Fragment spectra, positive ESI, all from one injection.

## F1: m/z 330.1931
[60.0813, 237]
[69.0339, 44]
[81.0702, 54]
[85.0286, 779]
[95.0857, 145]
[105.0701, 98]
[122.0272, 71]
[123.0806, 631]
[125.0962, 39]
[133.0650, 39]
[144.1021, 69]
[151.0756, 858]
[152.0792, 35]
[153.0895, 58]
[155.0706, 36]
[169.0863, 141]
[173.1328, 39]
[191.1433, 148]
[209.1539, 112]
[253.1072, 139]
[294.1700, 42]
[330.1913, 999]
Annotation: acylcarnitine; CAR 9:2;O2; C16H27NO6; [M+H]+. Retention 125 s.
Fragment ions: 60.0813 C3H10N+; 69.0339 C4H5O+; 81.0702 C6H9+; 85.0286 C4H5O2+; 95.0857 C7H11+; 105.0701 C8H9+; 123.0806 C8H11O+; 125.0962 C8H13O+; 133.0650 C9H9O+; 144.1021 C7H14NO2+; 151.0756 C9H11O2+; 155.0706 C8H11O3+; 169.0863 C9H13O3+; 173.1328 C13H17+; 191.1433 C13H19O+; 209.1539 C13H21O2+; 253.1072 C13H17O5+ (C3H11NO lost); 294.1700 C16H24NO4+ (2 H2O lost); 330.1913 C16H28NO6+ precursor

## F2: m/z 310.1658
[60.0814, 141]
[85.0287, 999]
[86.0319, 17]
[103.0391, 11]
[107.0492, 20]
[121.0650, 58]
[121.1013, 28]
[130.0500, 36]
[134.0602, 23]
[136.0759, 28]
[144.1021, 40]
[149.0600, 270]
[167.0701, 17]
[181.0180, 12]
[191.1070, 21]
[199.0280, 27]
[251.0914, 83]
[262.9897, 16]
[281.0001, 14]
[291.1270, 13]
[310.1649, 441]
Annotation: Ion formula C16H24NO5+; adduct and structure open. Likely class: Fatty Acyls. Retention 114 s.
Fragment ions: 60.0814 C3H10N+; 85.0287 C4H5O2+; 121.0650 C8H9O+; 149.0600 C9H9O2+; 251.0914 C13H15O5+ (C3H9N lost); 310.1649 C16H24NO5+ precursor

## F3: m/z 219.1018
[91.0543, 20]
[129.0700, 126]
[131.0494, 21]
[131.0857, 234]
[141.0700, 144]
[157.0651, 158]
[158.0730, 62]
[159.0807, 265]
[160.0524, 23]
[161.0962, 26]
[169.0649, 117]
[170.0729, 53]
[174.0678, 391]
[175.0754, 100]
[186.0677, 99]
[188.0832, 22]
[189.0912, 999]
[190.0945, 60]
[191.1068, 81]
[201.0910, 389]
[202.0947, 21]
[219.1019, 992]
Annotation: Ion formula C13H15O3+; adduct and structure open. Retention 123 s.
Fragment ions: 129.0700 C10H9+ (C3H6O3 lost); 131.0857 C10H11+ (C3H4O3 lost); 141.0700 C11H9+ (C2H6O3 lost); 157.0651 C11H9O+ (C2H6O2 lost); 159.0807 C11H11O+ (C2H4O2 lost); 169.0649 C12H9O+ (CH6O2 lost); 174.0678 C11H10O2+•; 175.0754 C11H11O2+ (C2H4O lost); 189.0912 C12H13O2+ (CH2O lost); 191.1068 C12H15O2+ (CO lost); 201.0910 C13H13O2+ (H2O lost); 219.1019 C13H15O3+ precursor

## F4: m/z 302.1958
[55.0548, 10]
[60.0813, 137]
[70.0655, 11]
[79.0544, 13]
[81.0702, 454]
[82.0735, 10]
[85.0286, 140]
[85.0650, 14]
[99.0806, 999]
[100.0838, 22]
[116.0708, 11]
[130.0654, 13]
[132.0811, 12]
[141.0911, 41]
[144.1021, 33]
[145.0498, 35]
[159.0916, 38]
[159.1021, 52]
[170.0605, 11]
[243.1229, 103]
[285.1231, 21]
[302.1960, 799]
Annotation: Ion C15H28NO5+, likely [M+H]+ of C15H27NO5; structure open. Retention 126 s.
Fragment ions: 60.0813 C3H10N+; 81.0702 C6H9+; 85.0286 C4H5O2+; 99.0806 C6H11O+; 141.0911 C8H13O2+; 159.1021 C8H15O3+; 243.1229 C12H19O5+ (C3H9N lost); 302.1960 C15H28NO5+ precursor
Possible structures for C15H27NO5 [M+H]+ (probability): 12% CC1CCCC(CC(=O)OC(CC(=O)[O-])C[N+](C)(C)C)O1 (in silico); 3% CCC1CCC(CC(=O)OC(CC(=O)[O-])C[N+](C)(C)C)O1 (in silico); 85% not listed

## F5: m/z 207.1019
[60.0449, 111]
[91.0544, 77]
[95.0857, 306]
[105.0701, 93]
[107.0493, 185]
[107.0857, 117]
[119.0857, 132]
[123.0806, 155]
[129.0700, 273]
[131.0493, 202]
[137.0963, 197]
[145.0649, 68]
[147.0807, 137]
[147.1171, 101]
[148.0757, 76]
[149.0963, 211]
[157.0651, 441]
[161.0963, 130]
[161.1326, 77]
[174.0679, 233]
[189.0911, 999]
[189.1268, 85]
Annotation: Ion formula C12H15O3+; adduct and structure open. Retention 124 s.
Fragment ions: 91.0544 C7H7+; 95.0857 C7H11+; 105.0701 C8H9+; 107.0493 C7H7O+; 107.0857 C8H11+; 119.0857 C9H11+ (C3H4O3 lost); 123.0806 C8H11O+ (C4H4O2 lost); 129.0700 C10H9+ (C2H6O3 lost); 131.0493 C9H7O+ (C3H8O2 lost); 137.0963 C9H13O+ (C3H2O2 lost); 145.0649 C10H9O+ (C2H6O2 lost); 147.0807 C10H11O+ (C2H4O2 lost); 149.0963 C10H13O+ (C2H2O2 lost); 157.0651 C11H9O+ (CH6O2 lost); 161.0963 C11H13O+ (CH2O2 lost); 174.0679 C11H10O2+•; 189.0911 C12H13O2+ (H2O lost)

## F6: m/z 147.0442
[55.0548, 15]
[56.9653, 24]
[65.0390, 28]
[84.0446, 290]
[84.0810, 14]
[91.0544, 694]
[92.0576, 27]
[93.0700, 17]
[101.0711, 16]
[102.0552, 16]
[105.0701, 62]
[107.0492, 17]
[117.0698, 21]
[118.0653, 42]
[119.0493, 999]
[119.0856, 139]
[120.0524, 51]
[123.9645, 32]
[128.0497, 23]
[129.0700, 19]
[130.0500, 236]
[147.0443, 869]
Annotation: Ion formula C9H7O2+; adduct and structure open. May be an in-source fragment. Retention 117 s.
Fragment ions: 91.0544 C7H7+ (C2O2 lost); 119.0493 C8H7O+ (CO lost); 147.0443 C9H7O2+ precursor

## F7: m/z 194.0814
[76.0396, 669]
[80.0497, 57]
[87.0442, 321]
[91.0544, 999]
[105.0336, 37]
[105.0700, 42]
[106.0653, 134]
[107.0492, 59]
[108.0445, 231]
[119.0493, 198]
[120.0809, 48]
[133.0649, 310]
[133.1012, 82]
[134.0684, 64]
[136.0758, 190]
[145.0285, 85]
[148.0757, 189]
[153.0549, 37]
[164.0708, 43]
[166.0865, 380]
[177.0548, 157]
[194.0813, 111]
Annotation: Ion formula C10H12NO3+; adduct and structure open. Retention 115 s.
Fragment ions: 76.0396 C2H6NO2+; 80.0497 C5H6N+; 87.0442 C4H7O2+; 91.0544 C7H7+; 105.0700 C8H9+ (C2H3NO3 lost); 106.0653 C7H8N+ (C3H4O3 lost); 107.0492 C7H7O+ (C3H5NO2 lost); 108.0445 C6H6NO+ (C4H6O2 lost); 119.0493 C8H7O+ (C2H5NO2 lost); 120.0809 C8H10N+ (C2H2O3 lost); 133.0649 C9H9O+ (CH3NO2 lost); 136.0758 C8H10NO+ (C2H2O2 lost); 145.0285 C9H5O2+ (CH7NO lost); 148.0757 C9H10NO+ (CH2O2 lost); 164.0708 C9H10NO2+ (CH2O lost); 166.0865 C9H12NO2+ (CO lost); 177.0548 C10H9O3+ (NH3 lost); 194.0813 C10H12NO3+ precursor

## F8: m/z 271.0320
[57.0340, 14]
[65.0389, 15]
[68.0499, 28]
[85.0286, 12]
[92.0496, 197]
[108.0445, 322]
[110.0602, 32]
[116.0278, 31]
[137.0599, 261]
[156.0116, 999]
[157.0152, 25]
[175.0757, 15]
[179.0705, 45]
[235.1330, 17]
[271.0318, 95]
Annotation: Level 2: sulfamethizole | C9H10N4O2S2 | [M+H]+ | O=S(=O)(Nc1nnc(C)s1)c1ccc(N)cc1. Compound class: Benzenoids / Benzene and substituted derivatives. Retention 126 s.
Fragment ions: 92.0496 C6H6N+; 108.0445 C6H6NO+; 110.0602 C6H8NO+; 116.0278 C3H6N3S+; 156.0116 C6H6NO2S+; 271.0318 C9H11N4O2S2+ precursor

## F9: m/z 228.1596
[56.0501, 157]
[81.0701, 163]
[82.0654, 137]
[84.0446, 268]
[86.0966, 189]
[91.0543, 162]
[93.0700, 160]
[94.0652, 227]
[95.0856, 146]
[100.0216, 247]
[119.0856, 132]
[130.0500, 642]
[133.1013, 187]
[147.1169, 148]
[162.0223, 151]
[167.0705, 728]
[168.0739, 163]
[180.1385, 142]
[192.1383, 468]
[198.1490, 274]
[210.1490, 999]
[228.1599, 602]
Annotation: Ion formula C12H22NO3+; adduct and structure open. Retention 119 s.
Fragment ions: 56.0501 C3H6N+; 81.0701 C6H9+; 82.0654 C5H8N+; 84.0446 C4H6NO+; 86.0966 C5H12N+; 91.0543 C7H7+; 93.0700 C7H9+; 94.0652 C6H8N+; 95.0856 C7H11+; 119.0856 C9H11+; 130.0500 C5H8NO3+ (C7H14 lost); 133.1013 C10H13+ (C2H9NO3 lost); 147.1169 C11H15+ (CH7NO3 lost); 180.1385 C11H18NO+ (CH4O2 lost); 192.1383 C12H18NO+ (2 H2O lost); 198.1490 C11H20NO2+ (CH2O lost); 210.1490 C12H20NO2+ (H2O lost); 228.1599 C12H22NO3+ precursor

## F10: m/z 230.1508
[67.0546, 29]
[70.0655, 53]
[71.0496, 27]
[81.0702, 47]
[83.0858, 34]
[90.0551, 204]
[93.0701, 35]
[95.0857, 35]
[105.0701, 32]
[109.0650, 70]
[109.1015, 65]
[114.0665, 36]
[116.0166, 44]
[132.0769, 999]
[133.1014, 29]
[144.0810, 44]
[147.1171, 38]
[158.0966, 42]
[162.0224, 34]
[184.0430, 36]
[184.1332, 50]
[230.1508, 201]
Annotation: Ion C10H20N3O3+, likely [M+H]+ of C10H19N3O3; structure open. Retention 124 s.
Fragment ions: 70.0655 C4H8N+; 81.0702 C6H9+; 90.0551 C3H8NO2+; 109.0650 C7H9O+; 109.1015 C8H13+; 132.0769 C4H10N3O2+ (C6H10O lost); 230.1508 C10H20N3O3+ precursor

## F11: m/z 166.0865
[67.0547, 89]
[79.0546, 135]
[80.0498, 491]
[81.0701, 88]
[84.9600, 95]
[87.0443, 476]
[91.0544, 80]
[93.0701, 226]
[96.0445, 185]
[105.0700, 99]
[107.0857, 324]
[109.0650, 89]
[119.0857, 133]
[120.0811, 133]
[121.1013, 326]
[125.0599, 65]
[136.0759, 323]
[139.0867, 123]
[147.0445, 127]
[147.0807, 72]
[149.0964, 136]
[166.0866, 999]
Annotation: Ion formula C9H12NO2+; adduct and structure open. Retention 112 s.
Fragment ions: 67.0547 C5H7+ (C4H5NO2 lost); 79.0546 C6H7+ (C3H5NO2 lost); 80.0498 C5H6N+ (C4H6O2 lost); 81.0701 C6H9+ (C3H3NO2 lost); 87.0443 C4H7O2+ (C5H5N lost); 91.0544 C7H7+ (C2H5NO2 lost); 93.0701 C7H9+ (C2H3NO2 lost); 96.0445 C5H6NO+ (C4H6O lost); 105.0700 C8H9+ (CH3NO2 lost); 107.0857 C8H11+ (CHNO2 lost); 109.0650 C7H9O+ (C2H3NO lost); 120.0811 C8H10N+ (CH2O2 lost); 125.0599 C7H9O2+ (C2H3N lost); 136.0759 C8H10NO+ (CH2O lost); 166.0866 C9H12NO2+ precursor

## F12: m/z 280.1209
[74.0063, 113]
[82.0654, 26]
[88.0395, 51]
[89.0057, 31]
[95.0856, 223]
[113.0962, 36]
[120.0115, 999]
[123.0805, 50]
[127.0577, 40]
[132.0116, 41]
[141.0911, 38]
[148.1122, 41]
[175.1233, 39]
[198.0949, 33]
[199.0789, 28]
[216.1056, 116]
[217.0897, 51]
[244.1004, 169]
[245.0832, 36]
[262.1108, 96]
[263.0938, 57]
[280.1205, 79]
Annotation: Ion C11H22NO5S+, likely [M+H]+ of C11H21NO5S; structure open. Likely class: Carboxylic acids and derivatives. Retention 117 s.
Fragment ions: 74.0063 C2H4NS+; 88.0395 C3H6NO2+; 95.0856 C7H11+; 120.0115 C3H6NO2S+; 123.0805 C8H11O+; 127.0577 C7H11S+; 132.0116 C4H6NO2S+; 148.1122 C10H14N+; 216.1056 C10H18NO2S+ (CH2O2 + H2O lost); 217.0897 C10H17O3S+ (CH5NO2 lost); 244.1004 C11H18NO3S+ (2 H2O lost); 262.1108 C11H20NO4S+ (H2O lost); 280.1205 C11H22NO5S+ precursor
Possible structures for C11H21NO5S [M+H]+ (probability): 15% CCCCCC(O)C(SCC(N)C(=O)O)C(=O)O (in silico); 85% not listed

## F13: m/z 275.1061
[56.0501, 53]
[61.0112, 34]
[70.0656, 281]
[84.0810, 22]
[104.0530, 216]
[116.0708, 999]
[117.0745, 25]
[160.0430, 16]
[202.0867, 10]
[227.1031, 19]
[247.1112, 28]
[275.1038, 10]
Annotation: Ion C11H19N2O4S+, likely [M+H]+ of C11H18N2O4S; structure open. Likely class: Carboxylic acids and derivatives. Retention 122 s.
Fragment ions: 56.0501 C3H6N+; 70.0656 C4H8N+; 104.0530 C4H10NS+; 116.0708 C5H10NO2+; 275.1038 C11H19N2O4S+ precursor
Possible structures for C11H18N2O4S [M+H]+ (probability): 23% CSCCC(NC=O)C(=O)N1CCCC1C(=O)O (in silico); 77% not listed

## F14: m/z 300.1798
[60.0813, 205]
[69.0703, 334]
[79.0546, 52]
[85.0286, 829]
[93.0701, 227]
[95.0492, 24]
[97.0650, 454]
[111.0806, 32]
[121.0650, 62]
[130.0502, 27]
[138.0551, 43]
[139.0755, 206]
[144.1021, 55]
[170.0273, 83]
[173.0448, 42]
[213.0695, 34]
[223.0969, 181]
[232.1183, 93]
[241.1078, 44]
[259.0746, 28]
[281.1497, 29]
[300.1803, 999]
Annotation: Level 3: CAR 8:2;O | C15H25NO5 | [M+H]+. Retention 113 s.
Fragment ions: 60.0813 C3H10N+; 69.0703 C5H9+; 79.0546 C6H7+; 85.0286 C4H5O2+; 93.0701 C7H9+; 97.0650 C6H9O+; 121.0650 C8H9O+; 138.0551 C7H8NO2+; 139.0755 C8H11O2+; 144.1021 C7H14NO2+; 173.0448 C7H9O5+; 223.0969 C12H15O4+ (C3H11NO lost); 232.1183 C10H18NO5+ (C5H8 lost); 241.1078 C12H17O5+ (C3H9N lost); 300.1803 C15H26NO5+ precursor

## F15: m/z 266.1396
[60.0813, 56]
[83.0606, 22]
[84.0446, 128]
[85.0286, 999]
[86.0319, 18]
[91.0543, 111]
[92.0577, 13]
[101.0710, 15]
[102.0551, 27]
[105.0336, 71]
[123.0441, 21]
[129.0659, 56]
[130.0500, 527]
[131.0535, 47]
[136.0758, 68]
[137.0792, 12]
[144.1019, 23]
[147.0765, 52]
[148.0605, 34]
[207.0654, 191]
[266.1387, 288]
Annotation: [M]+ of C14H20NO4. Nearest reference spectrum Benzoyl-carnitine, C[N+](C)(C)CC(CC(=O)O)OC(=O)c1ccccc1; the fit is partial, so an isomer is as likely. (Benzenoids / Benzene and substituted derivatives). Retention 116 s.
Fragment ions: 60.0813 C3H10N+; 85.0286 C4H5O2+; 105.0336 C7H5O+; 123.0441 C7H7O2+; 144.1019 C7H14NO2+; 207.0654 C11H11O4+ (C3H9N lost); 266.1387 C14H20NO4+ precursor

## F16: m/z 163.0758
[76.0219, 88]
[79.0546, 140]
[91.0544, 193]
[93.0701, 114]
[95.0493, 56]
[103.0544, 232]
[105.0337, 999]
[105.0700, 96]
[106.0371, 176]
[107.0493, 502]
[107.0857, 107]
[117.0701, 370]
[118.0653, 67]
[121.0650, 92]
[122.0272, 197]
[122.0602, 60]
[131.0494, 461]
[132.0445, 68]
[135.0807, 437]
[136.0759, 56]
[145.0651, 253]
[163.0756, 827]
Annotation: Ion formula C10H11O2+; adduct and structure open. May be an in-source fragment. Retention 111 s.
Fragment ions: 79.0546 C6H7+ (C4H4O2 lost); 91.0544 C7H7+ (C3H4O2 lost); 93.0701 C7H9+ (C3H2O2 lost); 95.0493 C6H7O+ (C4H4O lost); 103.0544 C8H7+ (C2H4O2 lost); 105.0337 C7H5O+ (C3H6O lost); 105.0700 C8H9+ (C2H2O2 lost); 107.0493 C7H7O+ (C3H4O lost); 107.0857 C8H11+ (C2O2 lost); 117.0701 C9H9+ (CH2O2 lost); 121.0650 C8H9O+ (C2H2O lost); 131.0494 C9H7O+ (CH4O lost); 135.0807 C9H11O+ (CO lost); 145.0651 C10H9O+ (H2O lost); 163.0756 C10H11O2+ precursor

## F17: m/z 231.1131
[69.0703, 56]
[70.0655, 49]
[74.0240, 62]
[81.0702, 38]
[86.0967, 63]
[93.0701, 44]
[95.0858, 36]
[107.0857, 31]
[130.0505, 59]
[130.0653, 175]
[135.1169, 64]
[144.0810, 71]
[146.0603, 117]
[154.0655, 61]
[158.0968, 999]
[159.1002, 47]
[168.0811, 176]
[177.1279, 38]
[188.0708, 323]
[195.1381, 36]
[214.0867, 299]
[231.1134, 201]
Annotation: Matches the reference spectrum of Tetrahydroharman-3-carboxylic acid. Formula C13H14N2O2, ion [M+H]+, structure CC1NC(C(=O)O)Cc2c1[nH]c1ccccc21. Compound class: Alkaloids and derivatives / Harmala alkaloids. Retention 112 s.
Fragment ions: 74.0240 C2H4NO2+; 130.0653 C9H8N+ indolylmethyl (quinolinium); 144.0810 C10H10N+ (C3H5NO2 lost); 146.0603 C9H8NO+ (C4H7NO lost); 154.0655 C11H8N+ (C2H7NO2 lost); 158.0968 C11H12N+ (C2H3NO2 lost); 168.0811 C12H10N+ (CH5NO2 lost); 188.0708 C11H10NO2+ (C2H5N lost); 214.0867 C13H12NO2+ (NH3 lost); 231.1134 C13H15N2O2+ precursor

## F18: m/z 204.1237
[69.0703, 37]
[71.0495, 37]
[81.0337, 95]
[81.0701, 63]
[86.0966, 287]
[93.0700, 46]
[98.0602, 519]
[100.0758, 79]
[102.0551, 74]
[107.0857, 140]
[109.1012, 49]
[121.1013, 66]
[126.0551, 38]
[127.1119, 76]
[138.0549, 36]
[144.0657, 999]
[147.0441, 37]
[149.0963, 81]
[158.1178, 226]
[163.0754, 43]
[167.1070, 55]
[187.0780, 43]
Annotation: Ion formula C9H18NO4+; adduct and structure open. Likely class: Carboxylic acids and derivatives. Retention 116 s.
Fragment ions: 81.0337 C5H5O+; 81.0701 C6H9+; 86.0966 C5H12N+; 93.0700 C7H9+; 98.0602 C5H8NO+; 100.0758 C5H10NO+; 102.0551 C4H8NO2+; 107.0857 C8H11+ (CH7NO4 lost); 109.1012 C8H13+ (CH5NO4 lost); 127.1119 C8H15O+ (CH3NO3 lost); 144.0657 C6H10NO3+ (C3H8O lost); 158.1178 C8H16NO2+ (CH2O2 lost)

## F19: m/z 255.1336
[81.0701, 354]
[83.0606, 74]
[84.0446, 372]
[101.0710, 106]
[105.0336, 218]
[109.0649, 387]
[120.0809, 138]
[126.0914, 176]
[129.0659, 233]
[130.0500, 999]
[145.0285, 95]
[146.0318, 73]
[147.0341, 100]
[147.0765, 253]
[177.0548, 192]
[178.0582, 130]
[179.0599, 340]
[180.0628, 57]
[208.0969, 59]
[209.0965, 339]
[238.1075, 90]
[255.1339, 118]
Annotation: Ion C12H19N2O4+, likely [M+H]+ of C12H18N2O4; structure open. Likely class: Carboxylic acids and derivatives. Retention 117 s.
Fragment ions: 81.0701 C6H9+; 83.0606 C4H7N2+; 84.0446 C4H6NO+; 101.0710 C4H9N2O+; 105.0336 C7H5O+; 109.0649 C7H9O+; 120.0809 C8H10N+; 126.0914 C7H12NO+; 129.0659 C5H9N2O2+; 130.0500 C5H8NO3+; 145.0285 C9H5O2+; 147.0765 C5H11N2O3+; 177.0548 C10H9O3+ (C2H10N2O lost); 208.0969 C11H14NO3+ (CH5NO lost); 238.1075 C12H16NO4+ (NH3 lost); 255.1339 C12H19N2O4+ precursor
Possible structures for C12H18N2O4 [M+H]+ (probability): 15% CCC=CC=CC(=O)NC(CCC(N)=O)C(=O)O (in silico); 85% not listed

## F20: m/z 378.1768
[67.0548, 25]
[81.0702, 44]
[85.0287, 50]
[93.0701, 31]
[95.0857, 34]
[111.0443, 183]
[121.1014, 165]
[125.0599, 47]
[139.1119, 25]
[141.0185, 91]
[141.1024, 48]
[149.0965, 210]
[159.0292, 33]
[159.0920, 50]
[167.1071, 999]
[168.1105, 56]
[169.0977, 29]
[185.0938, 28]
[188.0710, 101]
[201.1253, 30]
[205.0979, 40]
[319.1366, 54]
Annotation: Ion C16H28NO9+, likely [M+NH4]+ of C16H24O9; structure open. Retention 113 s.
Fragment ions: 81.0702 C6H9+; 85.0287 C4H5O2+; 111.0443 C6H7O2+; 121.1014 C9H13+; 125.0599 C7H9O2+; 141.0185 C6H5O4+; 149.0965 C10H13O+; 167.1071 C10H15O2+; 188.0710 C11H10NO2+

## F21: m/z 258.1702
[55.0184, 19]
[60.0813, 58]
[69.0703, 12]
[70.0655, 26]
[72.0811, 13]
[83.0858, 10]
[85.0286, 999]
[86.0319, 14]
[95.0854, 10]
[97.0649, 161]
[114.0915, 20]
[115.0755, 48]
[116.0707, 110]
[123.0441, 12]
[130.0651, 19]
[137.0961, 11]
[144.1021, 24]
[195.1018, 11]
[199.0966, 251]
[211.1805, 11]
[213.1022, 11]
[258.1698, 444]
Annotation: [M+H]+ of CAR 6:1, C13H23NO4 (rule-based lipid annotation). Retention 119 s.
Fragment ions: 60.0813 C3H10N+; 85.0286 C4H5O2+; 97.0649 C6H9O+; 115.0755 C6H11O2+; 116.0707 C5H10NO2+; 199.0966 C10H15O4+ (C3H9N lost); 258.1698 C13H24NO4+ precursor

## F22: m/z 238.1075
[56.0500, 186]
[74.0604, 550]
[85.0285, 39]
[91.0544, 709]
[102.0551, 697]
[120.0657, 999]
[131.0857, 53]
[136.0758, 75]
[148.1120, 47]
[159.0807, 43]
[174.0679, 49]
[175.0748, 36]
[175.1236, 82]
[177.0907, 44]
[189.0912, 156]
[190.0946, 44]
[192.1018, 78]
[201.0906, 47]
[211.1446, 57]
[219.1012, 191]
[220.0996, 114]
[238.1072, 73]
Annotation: Level 3: C12H15NO4 | [M+H]+ | c1cccc(CC(=O)NC(C(=O)O)C(C)O)c1 or isomer. Retention 122 s.
Fragment ions: 56.0500 C3H6N+; 74.0604 C3H8NO+; 91.0544 C7H7+; 102.0551 C4H8NO2+; 120.0657 C4H10NO3+; 192.1018 C11H14NO2+ (CH2O2 lost); 238.1072 C12H16NO4+ precursor

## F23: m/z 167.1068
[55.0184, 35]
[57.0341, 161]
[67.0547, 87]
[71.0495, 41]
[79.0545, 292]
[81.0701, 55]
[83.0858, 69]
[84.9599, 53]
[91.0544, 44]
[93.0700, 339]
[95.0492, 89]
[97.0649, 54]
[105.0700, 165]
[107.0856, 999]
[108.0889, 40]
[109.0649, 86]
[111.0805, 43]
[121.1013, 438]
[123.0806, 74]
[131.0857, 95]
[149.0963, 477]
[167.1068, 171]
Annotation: Ion formula C10H15O2+; adduct and structure open. Retention 126 s.
Fragment ions: 57.0341 C3H5O+; 67.0547 C5H7+; 71.0495 C4H7O+ (C6H8O lost); 79.0545 C6H7+ (C4H8O2 lost); 81.0701 C6H9+ (C4H6O2 lost); 83.0858 C6H11+ (C4H4O2 lost); 91.0544 C7H7+ (C3H8O2 lost); 93.0700 C7H9+ (C3H6O2 lost); 95.0492 C6H7O+ (C4H8O lost); 97.0649 C6H9O+ (C4H6O lost); 105.0700 C8H9+ (C2H6O2 lost); 107.0856 C8H11+ (C2H4O2 lost); 109.0649 C7H9O+ (C3H6O lost); 111.0805 C7H11O+ (C3H4O lost); 121.1013 C9H13+ (CH2O2 lost); 123.0806 C8H11O+ (C2H4O lost); 131.0857 C10H11+ (2 H2O lost); 149.0963 C10H13O+ (H2O lost); 167.1068 C10H15O2+ precursor

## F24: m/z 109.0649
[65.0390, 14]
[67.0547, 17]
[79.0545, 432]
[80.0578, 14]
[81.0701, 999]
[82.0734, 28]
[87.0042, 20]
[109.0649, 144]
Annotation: Ion formula C7H9O+; adduct and structure open. Retention 120 s.
Fragment ions: 79.0545 C6H7+ (CH2O lost); 81.0701 C6H9+ (CO lost); 109.0649 C7H9O+ precursor

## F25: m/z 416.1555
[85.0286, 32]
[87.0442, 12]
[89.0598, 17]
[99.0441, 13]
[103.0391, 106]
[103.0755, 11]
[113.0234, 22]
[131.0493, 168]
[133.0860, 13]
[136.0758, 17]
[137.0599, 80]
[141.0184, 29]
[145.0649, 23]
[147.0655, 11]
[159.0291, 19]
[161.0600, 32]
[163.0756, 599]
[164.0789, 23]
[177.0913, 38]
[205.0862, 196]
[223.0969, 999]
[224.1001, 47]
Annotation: Ion C18H26NO10+, likely [M+NH4]+ of C18H22O10; structure open. Likely class: Organooxygen compounds. Retention 121 s.
Fragment ions: 103.0391 C4H7O3+; 131.0493 C9H7O+; 137.0599 C8H9O2+; 163.0756 C10H11O2+; 205.0862 C12H13O3+; 223.0969 C12H15O4+
Possible structures for C18H22O10 [M+NH4]+ (probability): 25% COc1cc(CC2CCC(=O)O2)ccc1OC1OC(C(=O)O)C(O)C(O)C1O; 7% COc1ccc(CC2CCC(=O)O2)cc1OC1OC(C(=O)O)C(O)C(O)C1O; 68% not listed

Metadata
Organism: Homo sapiens
MS platform: Q Exactive
Extract: methanol
Clinical group: healthy
Method: C18 positive ESI, Q Exactive
Material: urine
Title: Amerindians UrbanizationGradient
Tags: feces, urine, skin, urban
MassIVE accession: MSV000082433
